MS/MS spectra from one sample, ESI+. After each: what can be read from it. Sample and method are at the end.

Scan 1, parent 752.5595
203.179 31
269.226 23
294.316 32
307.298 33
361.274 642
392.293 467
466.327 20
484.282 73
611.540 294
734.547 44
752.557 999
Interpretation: [M+H]+ of PE O-38:5, C43H78NO7P. Elutes at 439 s.
Annotated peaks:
203.179 C15H23+
294.316 C20H40N+
307.298 C21H39O+
361.274 C23H37O3+
484.282 C25H43NO6P+
611.540 C41H71O3+
734.547 C43H77NO6P+
752.557 C43H79NO7P+ precursor

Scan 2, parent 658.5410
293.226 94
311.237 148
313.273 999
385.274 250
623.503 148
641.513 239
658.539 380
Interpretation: [M+NH4]+ of DG 16:0_22:6, C41H68O5 (rule-based lipid annotation). Elutes at 444 s.
Annotated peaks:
293.226 C22H29+
311.237 C22H31O+
313.273 C19H37O3+
385.274 C25H37O3+
623.503 C41H67O4+
641.513 C41H69O5+
658.539 C41H72NO5+ precursor

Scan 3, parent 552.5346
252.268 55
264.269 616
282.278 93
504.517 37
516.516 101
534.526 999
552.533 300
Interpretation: Head-group and chain ions give ceramide: Cer 18:1;O2/17:0, C35H69NO3, [M+H]+. Elutes at 433 s.
Annotated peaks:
252.268 C17H34N+
264.269 C18H34N+
282.278 C18H36NO+
516.516 C35H66NO+
534.526 C35H68NO2+
552.533 C35H70NO3+ precursor

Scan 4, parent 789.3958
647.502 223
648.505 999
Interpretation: Not annotated. Elutes at 355 s.

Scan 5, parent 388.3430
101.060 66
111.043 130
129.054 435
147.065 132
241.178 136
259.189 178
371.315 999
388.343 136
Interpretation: Composition C22H46NO4+; not identified further. Likely class: Fatty Acyls. Elutes at 253 s.
Annotated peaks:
101.060 C5H9O2+
111.043 C6H7O2+
129.054 C6H9O3+
147.065 C6H11O4+
259.189 C14H27O4+
371.315 C22H43O4+
388.343 C22H46NO4+ precursor

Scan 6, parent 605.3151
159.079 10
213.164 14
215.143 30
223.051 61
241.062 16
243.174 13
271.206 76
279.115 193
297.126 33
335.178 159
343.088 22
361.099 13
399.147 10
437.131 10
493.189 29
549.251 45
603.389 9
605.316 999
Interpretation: Neutral formula C33H50O6P2 ([M+H]+); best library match Bis (2,4-di-tert-butylphenyl) pentaerythritol diphosphite, SMILES CC(C)(C)c1ccc(OP2OCC3(CO2)COP(Oc2ccc(C(C)(C)C)cc2C(C)(C)C)OC3)c(C(C)(C)C)c1. Elutes at 430 s.
Annotated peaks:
213.164 C16H21+
215.143 C15H19O+
223.051 C11H12O3P+
243.174 C17H23O+
271.206 C19H27O+
279.115 C15H20O3P+
335.178 C19H28O3P+
605.316 C33H51O6P2+ precursor

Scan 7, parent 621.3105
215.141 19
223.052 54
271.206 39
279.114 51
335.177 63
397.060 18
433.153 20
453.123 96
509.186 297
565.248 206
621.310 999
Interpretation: C33H51O7P2+; most likely C33H50O7P2 as [M+H]+. No structure assigned. Likely class: Benzene and substituted derivatives. Elutes at 274 s.
Possible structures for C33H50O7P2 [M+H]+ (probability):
CC(C)(C)c1ccc(OP2OCC3(CO2)COP(=O)(Oc2ccc(C(C)(C)C)cc2C(C)(C)C)OC3)c(C(C)(C)C)c1, p=0.30
CC(C)(C)c1ccc(OP2(=O)OCC3(CO2)COP(=O)(c2ccc(C(C)(C)C)cc2C(C)(C)C)OC3)c(C(C)(C)C)c1 (in silico), p=0.04
not listed, p=0.66
Annotated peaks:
223.052 C11H12O3P+
271.206 C19H27O+
279.114 C15H20O3P+
335.177 C19H28O3P+
397.060 C17H19O7P2+
433.153 C19H31O7P2+
453.123 C21H27O7P2+
509.186 C25H35O7P2+
565.248 C29H43O7P2+
621.310 C33H51O7P2+ precursor

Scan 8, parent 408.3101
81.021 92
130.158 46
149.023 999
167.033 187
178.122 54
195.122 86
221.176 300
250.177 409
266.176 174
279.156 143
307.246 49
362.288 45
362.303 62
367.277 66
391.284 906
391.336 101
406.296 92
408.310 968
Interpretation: Composition C24H42NO4+; not identified further. Likely class: Benzene and substituted derivatives. Elutes at 184 s.
Annotated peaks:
149.023 C8H5O3+
178.122 C11H16NO+
221.176 C14H23NO+•
266.176 C15H24NO3+
391.284 C24H39O4+
408.310 C24H42NO4+ precursor

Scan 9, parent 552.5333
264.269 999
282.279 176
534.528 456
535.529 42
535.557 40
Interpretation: Level 3: Cer 18:1;O2/17:0 | C35H69NO3 | [M+H]+. Elutes at 467 s.
Annotated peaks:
264.269 C18H34N+
282.279 C18H36NO+

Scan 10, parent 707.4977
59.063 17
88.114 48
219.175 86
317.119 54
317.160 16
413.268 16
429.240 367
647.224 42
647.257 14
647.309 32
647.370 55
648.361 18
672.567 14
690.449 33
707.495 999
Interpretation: Not annotated. Elutes at 250 s.

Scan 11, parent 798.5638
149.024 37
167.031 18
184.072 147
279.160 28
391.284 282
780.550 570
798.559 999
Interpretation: C44H81NO9P+; most likely C44H80NO9P as [M+H]+. No structure assigned. Likely class: Glycerophospholipids. Elutes at 274 s.
Annotated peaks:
149.024 C8H5O3+
184.072 C5H15NO4P+
279.160 C16H23O4+
391.284 C24H39O4+
780.550 C44H79NO8P+
798.559 C44H81NO9P+ precursor

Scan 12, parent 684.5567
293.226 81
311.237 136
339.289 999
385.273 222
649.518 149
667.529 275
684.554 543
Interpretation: diacylglycerol; DG 18:1_22:6; C43H70O5; [M+NH4]+. Elutes at 450 s.
Annotated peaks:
293.226 C22H29+
311.237 C22H31O+
339.289 C21H39O3+
385.273 C25H37O3+
649.518 C43H69O4+
667.529 C43H71O5+
684.554 C43H74NO5+ precursor

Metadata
Organism: Mus musculus
Health: muscular dystrophy model
Material: tibialis anterior skeletal muscle
Genotype: mdx/mTR mutant
Method: positive mode
Data set: Metabolomics Workbench ST000753 - GNPS - Comparison of the metabolome and lipidome of wild type and mdx/mTR mice
Keywords: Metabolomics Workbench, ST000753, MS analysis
